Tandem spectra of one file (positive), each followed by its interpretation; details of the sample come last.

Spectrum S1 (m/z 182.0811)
m/z 97.9662;4.63|119.0493;22.62 "C8H7O+ (CH5NO2 lost)"|123.0434;24.56 "C7H7O2+ (C2H5NO lost)"|124.0466;5.34|136.0748;96.97 "C8H10NO+ (CH2O2 lost)"|137.0803;7.22|141.9569;4.98|147.0446;11.13 "C9H7O2+ (H2O + NH3 lost)"|157.9748;5.03|159.9653;8.69|165.0544;100.00 "C9H9O3+ (NH3 lost)"|166.0596;4.98|182.0813;50.20 "precursor".
-> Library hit: Tyrosine; C9H11NO3; [M+H]+; NC(Cc1ccc(O)cc1)C(=O)O. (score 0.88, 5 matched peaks). RT = 0.5 min

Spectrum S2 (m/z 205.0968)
m/z 118.0645;12.14 "C8H8N+ (C3H5NO2 lost)"|132.0797;4.05 "C9H10N+ (C2H3NO2 lost)"|143.0720;10.72 "C10H9N+•"|144.0795;10.72 "C10H10N+ (CH3NO2 lost)"|146.0602;52.49 "C9H8NO+ (C2H5NO lost)"|159.0914;10.08 "C10H11N2+ (CH2O2 lost)"|170.0594;5.59 "C11H8NO+ (H2O + NH3 lost)"|188.0701;100.00 "C11H10NO2+ (NH3 lost)"|189.0726;13.75|205.0973;17.66 "precursor".
-> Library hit: Tryptophan; C11H12N2O2; [M+H]+; O=C(O)C(N)Cc1c[nH]c2ccccc12. Alternative with the same formula: O=C(O)CNCc1c[nH]c2ccccc12. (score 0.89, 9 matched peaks). RT = 2.1 min

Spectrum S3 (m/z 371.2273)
m/z 87.0422;4.20|89.0592;88.09 "C4H9O2+"|90.0626;5.79|133.0856;100.00 "C6H13O3+"|134.0885;5.70|177.1122;39.60 "C8H17O4+"|178.1139;4.94|221.1403;9.03|239.1535;4.51|283.1738;10.33 "C12H27O7+ (C4H8O2 lost)"|327.2008;5.21 "C14H31O8+ (C2H4O lost)"|371.2268;90.04 "precursor".
-> Ion formula C16H35O9+; adduct and structure open. RT = 2.7 min

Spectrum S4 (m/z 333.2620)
m/z 81.0687;4.96 "C6H9+"|95.0849;15.14 "C7H11+"|107.0835;4.86|110.1029;4.14|113.0963;9.28 "C7H13O+"|121.1016;4.05 "C9H13+"|123.1163;4.23 "C9H15+"|127.1135;9.37|135.1176;5.14 "C10H15+"|137.0948;4.60|153.1290;8.11|169.1204;6.85|183.1378;8.20 "C11H19O2+"|187.1319;11.44 "C10H19O3+"|201.1441;6.04|279.2320;100.00 "C18H31O2+ (3 H2O lost)"|280.2357;22.89|297.2376;8.56.
-> Ion C18H37O5+, likely [M+H]+ of C18H36O5; structure open. RT = 4.9 min.
Structure candidates for C18H36O5 [M+H]+, most likely first: 10,11,12-trihydroxyoctadecanoic acid, CCCCCCC(O)C(O)C(O)CCCCCCCCC(=O)O, p=9%; 9,11,12-trihydroxyoctadecanoic acid, CCCCCCC(O)C(O)CC(O)CCCCCCCC(=O)O, p=4%; 9,10,12-trihydroxyoctadecanoic acid, CCCCCCC(O)CC(O)C(O)CCCCCCCC(=O)O, p=4%; Isophloionolic acid, O=C(O)CCCCCCCC(O)C(O)CCCCCCCCO, p=3%; something else, p=80%

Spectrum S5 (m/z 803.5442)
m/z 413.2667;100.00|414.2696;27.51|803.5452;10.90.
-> Ion formula C48H76NaO8+; adduct and structure open. RT = 5.2 min

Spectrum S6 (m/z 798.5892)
m/z 309.2586;9.71 "C23H33+"|337.2503;5.11 "C24H33O+"|355.2625;17.41 "C24H35O2+"|373.2728;27.20 "C24H37O3+"|374.2758;6.66|391.2825;53.37 "C24H39O4+"|392.2859;14.64|408.3107;26.68 "C24H42NO4+"|409.3102;9.69 "C28H41O2+"|413.2666;100.00 "C26H37O4+"|414.2664;9.30.
-> Ion formula C48H80NO8+; adduct and structure open. Another ion of the same compound would help confirm this. RT = 5.2 min

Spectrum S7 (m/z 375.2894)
m/z 78.0042;5.75|81.0673;10.31|93.0677;6.55|95.0816;8.53|107.0855;5.55 "C8H11+"|110.0747;5.36|111.0800;8.73 "C7H11O+"|119.0826;5.95|121.1010;9.52 "C9H13+"|133.0970;7.93|135.1054;6.15|161.1311;11.71|181.1149;9.52|185.1145;6.35|189.1622;10.12|215.1769;6.15|221.1521;7.34 "C14H21O2+"|223.1463;5.95|225.0979;5.55|229.1600;6.55|237.1847;5.75 "C15H25O2+"|247.1742;8.33|269.2103;5.55 "C16H29O3+"|302.3236;6.95|311.2934;6.55|321.2758;5.55|322.2538;6.15|340.2738;5.95|341.2664;6.15|355.2691;19.04|356.2626;7.54|357.2794;100.00 "C24H37O2+ (H2O lost)"|358.2834;24.80|359.2463;5.75|373.2786;10.71|375.2919;8.33 "precursor".
-> Ion formula C24H39O3+; adduct and structure open. Class: Steroids and steroid derivatives. RT = 5.5 min

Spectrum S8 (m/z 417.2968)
m/z 106.0492;31.84 "C3H8NO3+"|133.0643;9.75 "C9H9O+"|133.0897;5.25|145.0604;45.65 "C5H9N2O3+"|149.1296;4.07|161.1327;4.93 "C12H17+"|163.0705;6.22 "C5H11N2O4+"|177.1618;8.79|217.1976;4.18|219.2097;6.32 "C16H27+"|237.1807;5.04 "C10H25N2O4+"|237.2202;18.01 "C16H29O+"|266.2476;7.18 "C17H32NO+"|284.2598;13.29|294.2421;12.11 "C18H32NO2+"|312.2522;100.00 "C18H34NO3+"|313.2068;5.15|313.2560;24.22|357.2328;9.00|381.2742;7.50 "C21H37N2O4+ (2 H2O lost)"|399.2856;77.05 "C21H39N2O5+ (H2O lost)"|400.2862;15.65|415.2690;22.51|417.2977;9.00 "precursor".
-> Ion C21H41N2O6+, likely [M+H]+ of C21H40N2O6; structure open. Class: Carboxylic acids and derivatives. RT = 5.7 min.
Structure candidates for C21H40N2O6 [M+H]+, most likely first: CCCCCCCCCCCCCC(O)CC(=O)NCC(=O)NC(CO)C(=O)O (in silico), p=20%; CC(C)CCCCCCCCCCC(O)CC(=O)NCC(=O)NC(CO)C(=O)O (in silico), p=4%; something else, p=76%

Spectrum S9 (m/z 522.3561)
m/z 77.0421;6.31|79.0520;9.08|89.0597;5.92|93.0676;5.52|95.0867;14.00|104.1063;14.40 "C5H14NO+"|117.0958;6.12|119.0850;10.65 "C9H11+"|124.9967;6.31|135.1183;9.08|147.1159;21.30 "C11H15+"|152.0815;9.08|161.1292;5.92|184.0719;57.81 "C5H15NO4P+"|185.0719;9.86|203.1776;100.00|289.6849;6.51|304.1835;6.90|321.2428;6.90|343.2236;7.50 "C15H36O6P+"|344.2269;5.72|345.2027;12.43 "C14H34O7P+"|355.1805;7.50|399.2461;5.72|403.2430;17.94|405.2239;14.79|415.1997;6.31|434.2034;9.47|443.2662;14.40|444.2678;10.06|461.6801;5.92|462.2512;7.50|463.2679;5.92|465.2475;37.87|520.3117;7.69|522.3553;68.26 "precursor".
-> [M+H]+ of LPC 18:1, C26H52NO7P (rule-based lipid annotation). RT = 6.1 min

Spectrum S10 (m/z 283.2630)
m/z 81.0705;16.75 "C6H9+"|83.0839;40.48|85.1009;18.32 "C6H13+"|93.0689;14.83 "C7H9+"|95.0849;29.49 "C7H11+"|97.1003;24.61 "C7H13+"|100.0840;9.77|101.0584;12.92|107.0850;15.71 "C8H11+"|111.0811;28.61 "C7H11O+"|111.1199;17.10|113.1318;13.09 "C8H17+"|121.1007;20.07 "C9H13+"|125.0976;15.36|129.0908;18.32 "C7H13O2+"|135.1172;18.15 "C10H15+"|137.1354;20.07|139.1098;26.17|143.1063;13.61 "C8H15O2+"|149.1298;26.17|151.1476;15.01 "C11H19+"|153.1269;39.09 "C10H17O+"|163.1455;20.42|167.1419;34.03 "C11H19O+"|171.1363;17.98|181.1565;12.22|185.1539;13.27 "C11H21O2+ (C7H14 lost)"|191.1770;12.56|195.1736;24.44 "C13H23O+ (C5H12O lost)"|213.1809;11.17|223.2044;12.22 "C15H27O+ (C3H8O lost)"|223.2415;12.04 "C16H31+ (C2H4O2 lost)"|247.2428;72.41 "C18H31+ (2 H2O lost)"|248.2445;19.20|265.2528;100.00 "C18H33O+ (H2O lost)"|283.2646;23.03 "precursor".
-> Ion formula C18H35O2+; adduct and structure open. RT = 6.5 min

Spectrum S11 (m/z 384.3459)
m/z 81.0679;7.91|112.1166;6.65|124.1179;6.96|127.1249;7.91|133.0970;6.33|139.1151;11.71|145.0837;8.23|185.1708;8.86|195.1586;10.44|203.1940;9.49|208.2056;6.33 "C14H26N+"|209.1931;10.13|281.2532;8.54|285.2690;6.01|303.3123;5.70|321.3180;13.61|322.2419;7.28|338.3424;100.00 "C22H44NO+ (CH2O2 lost)"|339.1349;5.38|339.3457;19.30|340.3563;14.25 "C22H46NO+ (CO2 lost)"|367.3303;6.96|368.2982;6.01.
-> Ion formula C23H46NO3+; adduct and structure open. RT = 7.7 min

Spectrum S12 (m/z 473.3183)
m/z 98.9829;3.23|249.0672;28.61 "C13H14O3P+"|250.0708;4.85|305.1292;37.74 "C17H22O3P+"|306.1324;8.56|361.1929;73.63 "C21H30O3P+"|362.1959;22.71|417.2560;51.27 "C25H38O3P+ (C4H8 lost)"|418.2578;16.89|419.2602;4.28|471.3305;6.10|473.3188;100.00 "precursor".
-> Ion C29H46O3P+, likely [M+H]+ of C29H45O3P; structure open. RT = 8.4 min.
Structure candidates for C29H45O3P [M+H]+, most likely first: CC(C)(C)c1ccc(OP(C)(=O)Oc2ccc(C(C)(C)C)cc2C(C)(C)C)c(C(C)(C)C)c1, p=25%; bis(2,4-ditert-butylphenyl) methyl phosphite, COP(Oc1ccc(C(C)(C)C)cc1C(C)(C)C)Oc1ccc(C(C)(C)C)cc1C(C)(C)C, p=14%; Cc1cc(C(C)(C)C)c(OP(O)Oc2ccc(C(C)(C)C)cc2C(C)(C)C)c(C(C)(C)C)c1, p=11%; something else, p=50%

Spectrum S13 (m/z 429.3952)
m/z 109.1005;100.00 "C8H13+"|110.1054;8.56|127.1115;19.79 "C8H15O+"|267.2694;4.19 "C18H35O+"|393.3726;15.14 "C26H49O2+ (2 H2O lost)"|411.3903;4.83|427.3005;4.13.
-> Ion C26H53O4+, likely [M+H]+ of C26H52O4; structure open. Class: Fatty Acyls. RT = 8.4 min

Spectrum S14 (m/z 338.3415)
m/z 83.0845;3.62 "C6H11+"|86.0587;1.27|93.0697;2.41 "C7H9+"|95.0850;4.06 "C7H11+"|97.1012;5.75 "C7H13+"|100.0756;3.46 "C5H10NO+"|109.1011;1.61 "C8H13+"|111.0812;2.42 "C7H11O+"|111.1160;3.45 "C8H15+"|114.0902;3.84 "C6H12NO+"|121.0996;2.19|123.1163;3.31 "C9H15+"|125.0954;1.87 "C8H13O+"|125.1281;1.81|128.1026;2.35|135.1172;3.04 "C10H15+"|137.1337;1.20|139.1107;3.41 "C9H15O+"|142.1225;3.56 "C8H16NO+"|149.1322;3.35 "C11H17+"|153.1293;1.39|153.1667;1.46|156.1370;1.18 "C9H18NO+"|163.1480;1.92 "C12H19+"|167.1429;1.13 "C11H19O+"|170.1510;1.51|181.1535;1.72|184.1689;2.33 "C11H22NO+"|226.2118;1.98|240.2315;2.20 "C15H30NO+ (C7H14 lost)"|282.2773;1.48 "C18H36NO+ (C4H8 lost)"|303.3042;7.45 "C22H39+ (H2O + NH3 lost)"|304.3058;2.16|321.3166;12.87 "C22H41O+ (NH3 lost)"|322.3192;3.34|338.3415;100.00 "precursor".
-> Ion C22H44NO+, likely [M+H]+ of C22H43NO; structure open. RT = 8.4 min

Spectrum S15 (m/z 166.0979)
m/z 107.0601;6.71 "C6H7N2+ (C2H5NO lost)"|109.0754;4.21 "C6H9N2+ (C2H3NO lost)"|109.1021;4.06|123.0764;6.71|124.0869;100.00 "C6H10N3+ (C2H2O lost)"|125.0798;13.26|138.0692;4.37|148.0876;12.95 "C8H10N3+ (H2O lost)"|150.0662;8.11 "C7H8N3O+ (CH4 lost)"|166.0962;93.75 "precursor".
-> Ion C8H12N3O+, likely [M+H]+ of C8H11N3O; structure open. RT = 8.7 min.
Structure candidates for C8H11N3O [M+H]+, most likely first: N-(4,6-dimethylpyrimidin-2-yl)acetamide, CC(=O)Nc1nc(C)cc(C)n1, p=5%; N-(2,5-dimethylpyrimidin-4-yl)acetamide, CC(=O)Nc1nc(C)ncc1C (in silico), p=5%; something else, p=90%

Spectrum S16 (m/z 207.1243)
m/z 83.0580;5.61|84.0432;5.20|124.0867;3.74 "C6H10N3+ (C4H5NO lost)"|137.0696;3.33|148.0863;30.15 "C8H10N3+ (C2H5NO lost)"|149.0659;9.56|149.0961;3.74|150.0549;4.57|150.0709;10.81|165.1155;41.16|166.1015;10.60|167.1174;4.99|207.1261;100.00 "precursor".
-> Level 3: C10H11N3O | [M+NH4]+ | CC1CC=NN1C(=O)c1cccnc1 or isomer The isomer Azolimine (Cn1c(O)cn(-c2ccccc2)c1=N) fits about as well. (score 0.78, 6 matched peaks). RT = 9.2 min

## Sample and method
Species: Homo sapiens
Mass spectrometer: maXis impact HD
Run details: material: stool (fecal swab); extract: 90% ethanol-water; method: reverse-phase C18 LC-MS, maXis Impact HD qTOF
Data set: American Gut Phase 1 - Metabolomics
Repository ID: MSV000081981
